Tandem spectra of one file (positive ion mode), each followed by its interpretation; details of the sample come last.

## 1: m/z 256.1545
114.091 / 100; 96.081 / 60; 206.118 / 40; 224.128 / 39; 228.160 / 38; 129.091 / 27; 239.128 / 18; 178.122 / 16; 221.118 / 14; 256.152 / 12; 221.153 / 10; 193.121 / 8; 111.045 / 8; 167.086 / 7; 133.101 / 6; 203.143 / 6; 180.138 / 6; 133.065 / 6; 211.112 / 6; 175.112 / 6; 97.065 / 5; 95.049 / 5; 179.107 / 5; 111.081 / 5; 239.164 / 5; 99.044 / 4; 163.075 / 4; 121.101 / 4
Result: Ion formula C13H22NO4+; adduct and structure open. (p = 0.98). tR 6.2 min.
Fragment ions: 256.152: C13H22NO4+ (precursor) | 239.128: C13H19O4+ | 228.160: C12H22NO3+ | 224.128: C12H18NO3+ | 221.118: C13H17O3+ | 206.118: C12H16NO2+ | 180.138: C11H18NO+ | 179.107: C11H15O2+ | 178.122: C11H16NO+ | 175.112: C12H15O+ | 167.086: C13H11+ | 163.075: C10H11O2+ | 133.101: C10H13+ | 133.065: C9H9O+ | 129.091: C7H13O2+ | 114.091: C6H12NO+ | 111.081: C7H11O+ | 111.045: C6H7O2+ | 99.044: C5H7O2+ | 97.065: C6H9O+ | 96.081: C6H10N+ | 95.049: C6H7O+

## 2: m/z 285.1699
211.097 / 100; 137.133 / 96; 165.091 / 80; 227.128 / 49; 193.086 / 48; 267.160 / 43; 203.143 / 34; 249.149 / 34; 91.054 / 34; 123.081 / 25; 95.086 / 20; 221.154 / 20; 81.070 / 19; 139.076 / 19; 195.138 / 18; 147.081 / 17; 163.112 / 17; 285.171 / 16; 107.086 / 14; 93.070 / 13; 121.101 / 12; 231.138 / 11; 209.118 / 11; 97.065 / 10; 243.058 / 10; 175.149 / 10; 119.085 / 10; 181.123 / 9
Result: Ion formula C15H25O5+; adduct and structure open. (p = 1.00). tR 6.2 min.
Fragment ions: 285.171: C15H25O5+ (precursor) | 267.160: C15H23O4+ | 249.149: C15H21O3+ | 231.138: C15H19O2+ | 227.128: C12H19O4+ | 221.154: C14H21O2+ | 211.097: C11H15O4+ | 209.118: C12H17O3+ | 203.143: C14H19O+ | 195.138: C12H19O2+ | 181.123: C11H17O2+ | 175.149: C13H19+ | 165.091: C10H13O2+ | 163.112: C11H15O+ | 147.081: C10H11O+ | 139.076: C8H11O2+ | 137.133: C10H17+ | 123.081: C8H11O+ | 121.101: C9H13+ | 119.085: C9H11+ | 107.086: C8H11+ | 97.065: C6H9O+ | 95.086: C7H11+ | 93.070: C7H9+ | 91.054: C7H7+ | 81.070: C6H9+

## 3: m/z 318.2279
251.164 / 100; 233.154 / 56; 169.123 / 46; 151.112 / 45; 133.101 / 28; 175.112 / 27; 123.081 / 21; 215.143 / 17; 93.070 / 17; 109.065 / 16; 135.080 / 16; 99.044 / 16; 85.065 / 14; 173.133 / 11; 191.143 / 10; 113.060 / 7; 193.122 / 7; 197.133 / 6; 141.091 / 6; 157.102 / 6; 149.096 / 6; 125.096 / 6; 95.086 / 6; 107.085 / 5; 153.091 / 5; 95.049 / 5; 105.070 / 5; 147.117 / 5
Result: Likely formula C16H28O5 ([M+NH4]+, ion C16H32NO5+). (p = 0.91). tR 6.3 min.
Fragment ions: 251.164: C15H23O3+ | 233.154: C15H21O2+ | 215.143: C15H19O+ | 191.143: C13H19O+ | 173.133: C13H17+ | 169.123: C10H17O2+ | 157.102: C12H13+ | 153.091: C9H13O2+ | 151.112: C10H15O+ | 149.096: C10H13O+ | 147.117: C11H15+ | 141.091: C8H13O2+ | 135.080: C9H11O+ | 133.101: C10H13+ | 125.096: C8H13O+ | 123.081: C8H11O+ | 113.060: C6H9O2+ | 109.065: C7H9O+ | 107.085: C8H11+ | 105.070: C8H9+ | 99.044: C5H7O2+ | 95.086: C7H11+ | 95.049: C6H7O+ | 93.070: C7H9+ | 85.065: C5H9O+

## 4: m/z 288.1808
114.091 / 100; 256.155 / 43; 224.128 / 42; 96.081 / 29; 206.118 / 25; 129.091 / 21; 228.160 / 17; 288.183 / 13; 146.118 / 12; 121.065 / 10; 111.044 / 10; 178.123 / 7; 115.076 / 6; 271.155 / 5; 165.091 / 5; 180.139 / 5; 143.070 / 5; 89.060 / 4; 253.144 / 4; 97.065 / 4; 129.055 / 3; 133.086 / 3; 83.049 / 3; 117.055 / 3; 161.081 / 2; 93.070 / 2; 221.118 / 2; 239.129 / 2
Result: Ion formula C14H26NO5+; adduct and structure open. Class: Fatty Acyls. (p = 1.00). tR 6.3 min.
Fragment ions: 288.183: C14H26NO5+ (precursor) | 271.155: C14H23O5+ | 256.155: C13H22NO4+ | 228.160: C12H22NO3+ | 224.128: C12H18NO3+ | 206.118: C12H16NO2+ | 180.139: C11H18NO+ | 178.123: C11H16NO+ | 146.118: C7H16NO2+ | 143.070: C7H11O3+ | 129.091: C7H13O2+ | 121.065: C8H9O+ | 115.076: C6H11O2+ | 114.091: C6H12NO+ | 111.044: C6H7O2+ | 96.081: C6H10N+ | 89.060: C4H9O2+

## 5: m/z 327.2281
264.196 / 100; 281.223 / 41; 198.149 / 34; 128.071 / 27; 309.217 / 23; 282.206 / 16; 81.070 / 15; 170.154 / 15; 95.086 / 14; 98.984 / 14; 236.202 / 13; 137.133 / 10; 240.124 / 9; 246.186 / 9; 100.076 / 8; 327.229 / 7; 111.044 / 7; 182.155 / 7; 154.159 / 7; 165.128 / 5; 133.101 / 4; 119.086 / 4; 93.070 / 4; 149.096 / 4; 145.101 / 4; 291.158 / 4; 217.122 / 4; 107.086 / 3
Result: Likely formula C17H30N2O4 ([M+H]+, ion C17H31N2O4+). (p = 0.84). tR 6.3 min.
Fragment ions: 327.229: C17H31N2O4+ (precursor) | 309.217: C17H29N2O3+ | 282.206: C16H28NO3+ | 281.223: C16H29N2O2+ | 264.196: C16H26NO2+ | 246.186: C16H24NO+ | 240.124: C12H18NO4+ | 236.202: C15H26NO+ | 198.149: C11H20NO2+ | 182.155: C11H20NO+ | 170.154: C10H20NO+ | 165.128: C11H17O+ | 154.159: C10H20N+ | 137.133: C10H17+ | 133.101: C10H13+ | 128.071: C6H10NO2+ | 119.086: C9H11+ | 111.044: C6H7O2+ | 100.076: C5H10NO+ | 95.086: C7H11+ | 81.070: C6H9+

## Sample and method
Source given for the study: environmental samples
Acquired on: Q Exactive
This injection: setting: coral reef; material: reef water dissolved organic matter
Dataset: Moorea2021 Diel PearlJam Recharge
Tags: Coral reefs, DOM
